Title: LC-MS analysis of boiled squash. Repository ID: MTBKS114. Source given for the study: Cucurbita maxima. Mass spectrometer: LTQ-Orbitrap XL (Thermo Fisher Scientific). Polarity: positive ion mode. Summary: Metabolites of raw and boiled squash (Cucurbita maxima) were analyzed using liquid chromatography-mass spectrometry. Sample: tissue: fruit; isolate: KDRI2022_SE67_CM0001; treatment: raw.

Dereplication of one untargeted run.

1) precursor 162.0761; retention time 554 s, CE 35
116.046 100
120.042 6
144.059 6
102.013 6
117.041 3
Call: Ion formula C6H12NO4+; adduct and structure open.

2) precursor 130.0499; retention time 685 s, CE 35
84.045 100 C4H6NO+ (loss of CH2O2)
85.950 4
74.094 4
102.069 4
Call: Ion formula C5H8NO3+; adduct and structure open.
Structure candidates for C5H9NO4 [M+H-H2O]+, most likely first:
glutamic acid, NC(CCC(=O)O)C(=O)O (29%)
other (71%)

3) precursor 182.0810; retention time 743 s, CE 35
165.054 100 C9H9O3+ (loss of NH3)
136.060 28
166.099 9
Call: Ion formula C9H12NO3+; adduct and structure open.
